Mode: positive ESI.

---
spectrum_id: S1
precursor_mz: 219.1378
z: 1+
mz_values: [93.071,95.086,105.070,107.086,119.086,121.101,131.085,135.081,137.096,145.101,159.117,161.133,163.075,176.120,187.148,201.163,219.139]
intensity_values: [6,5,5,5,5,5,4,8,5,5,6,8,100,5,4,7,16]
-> Ion formula C14H19O2+; adduct and structure open. Estimated probability 1.00. Retention time: 643 s.
Peak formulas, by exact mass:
  93.071 = C7H9+ (C7H10O2 lost)
  95.086 = C7H11+ (C7H8O2 lost)
  105.070 = C8H9+ (C6H10O2 lost)
  107.086 = C8H11+ (C6H8O2 lost)
  119.086 = C9H11+ (C5H8O2 lost)
  121.101 = C9H13+ (C5H6O2 lost)
  131.085 = C10H11+ (C4H8O2 lost)
  135.081 = C9H11O+ (C5H8O lost)
  137.096 = C9H13O+ (C5H6O lost)
  145.101 = C11H13+ (C3H6O2 lost)
  159.117 = C12H15+ (C2H4O2 lost)
  161.133 = C12H17+ (C2H2O2 lost)
  163.075 = C10H11O2+ (C4H8 lost)
  219.139 = precursor

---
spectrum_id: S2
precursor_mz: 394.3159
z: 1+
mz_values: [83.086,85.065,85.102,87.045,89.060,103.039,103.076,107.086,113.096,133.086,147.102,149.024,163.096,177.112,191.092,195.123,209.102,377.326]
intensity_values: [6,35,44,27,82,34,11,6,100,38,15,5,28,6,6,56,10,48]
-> Likely formula C20H40O6 ([M+NH4]+, ion C20H44NO6+). Estimated probability 0.93. Retention time: 648 s.
Peak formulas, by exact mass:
  83.086 = C6H11+
  85.065 = C5H9O+
  85.102 = C6H13+
  87.045 = C4H7O2+
  89.060 = C4H9O2+
  103.039 = C4H7O3+
  103.076 = C5H11O2+
  107.086 = C8H11+
  113.096 = C7H13O+
  133.086 = C6H13O3+
  147.102 = C7H15O3+
  163.096 = C7H15O4+
  177.112 = C8H17O4+
  191.092 = C8H15O5+
  195.123 = C8H19O5+ (C12H25NO lost)
  209.102 = C8H17O6+ (C12H27N lost)

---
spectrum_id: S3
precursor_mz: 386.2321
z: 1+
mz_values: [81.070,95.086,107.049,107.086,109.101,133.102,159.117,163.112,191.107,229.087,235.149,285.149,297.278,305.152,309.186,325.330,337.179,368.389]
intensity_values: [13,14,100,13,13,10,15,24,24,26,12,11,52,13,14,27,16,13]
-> Likely formula C23H28O4 ([M+NH4]+, ion C23H32NO4+). Estimated probability 0.91. Retention time: 645 s.
Peak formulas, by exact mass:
  81.070 = C6H9+
  95.086 = C7H11+
  107.049 = C7H7O+
  107.086 = C8H11+
  109.101 = C8H13+
  133.102 = C10H13+
  159.117 = C12H15+
  163.112 = C11H15O+
  191.107 = C12H15O2+ (C11H17NO2 lost)
  229.087 = C14H13O3+ (C9H19NO lost)
  235.149 = C18H19+ (C5H13NO4 lost)
  285.149 = C18H21O3+ (C5H11NO lost)
  309.186 = C21H25O2+ (C2H7NO2 lost)

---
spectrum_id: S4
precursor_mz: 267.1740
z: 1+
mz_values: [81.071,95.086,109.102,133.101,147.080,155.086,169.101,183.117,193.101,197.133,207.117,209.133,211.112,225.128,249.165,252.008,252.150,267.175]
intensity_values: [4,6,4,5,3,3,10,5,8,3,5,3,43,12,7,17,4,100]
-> Ion formula C19H23O+; adduct and structure open. Estimated probability 1.00. Retention time: 643 s.
Peak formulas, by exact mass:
  81.071 = C6H9+ (C13H14O lost)
  95.086 = C7H11+ (C12H12O lost)
  109.102 = C8H13+ (C11H10O lost)
  133.101 = C10H13+ (C9H10O lost)
  147.080 = C10H11O+ (C9H12 lost)
  155.086 = C12H11+ (C7H12O lost)
  169.101 = C13H13+ (C6H10O lost)
  183.117 = C14H15+ (C5H8O lost)
  193.101 = C15H13+ (C4H10O lost)
  197.133 = C15H17+ (C4H6O lost)
  207.117 = C16H15+ (C3H8O lost)
  209.133 = C16H17+ (C3H6O lost)
  211.112 = C15H15O+ (C4H8 lost)
  225.128 = C16H17O+ (C3H6 lost)
  249.165 = C19H21+ (H2O lost)
  267.175 = precursor

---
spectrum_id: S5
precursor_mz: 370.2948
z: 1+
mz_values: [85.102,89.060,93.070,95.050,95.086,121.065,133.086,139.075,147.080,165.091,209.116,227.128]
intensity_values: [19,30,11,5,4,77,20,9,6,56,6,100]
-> Likely formula C21H36O4 ([M+NH4]+, ion C21H40NO4+). Likely class: Phenol ethers. Estimated probability 0.98. Retention time: 642 s.
Ranked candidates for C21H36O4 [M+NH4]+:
  CCCCCCC(C)(C)c1ccc(OCCOCCOCCO)cc1 (29%)
  other (71%)
Peak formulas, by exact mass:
  85.102 = C6H13+
  93.070 = C7H9+
  95.050 = C6H7O+
  95.086 = C7H11+
  121.065 = C8H9O+
  139.075 = C8H11O2+
  147.080 = C10H11O+
  165.091 = C10H13O2+
  227.128 = C12H19O4+ (C9H21N lost)

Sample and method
Source given for the study: environmental samples
Acquired on: Q Exactive
Study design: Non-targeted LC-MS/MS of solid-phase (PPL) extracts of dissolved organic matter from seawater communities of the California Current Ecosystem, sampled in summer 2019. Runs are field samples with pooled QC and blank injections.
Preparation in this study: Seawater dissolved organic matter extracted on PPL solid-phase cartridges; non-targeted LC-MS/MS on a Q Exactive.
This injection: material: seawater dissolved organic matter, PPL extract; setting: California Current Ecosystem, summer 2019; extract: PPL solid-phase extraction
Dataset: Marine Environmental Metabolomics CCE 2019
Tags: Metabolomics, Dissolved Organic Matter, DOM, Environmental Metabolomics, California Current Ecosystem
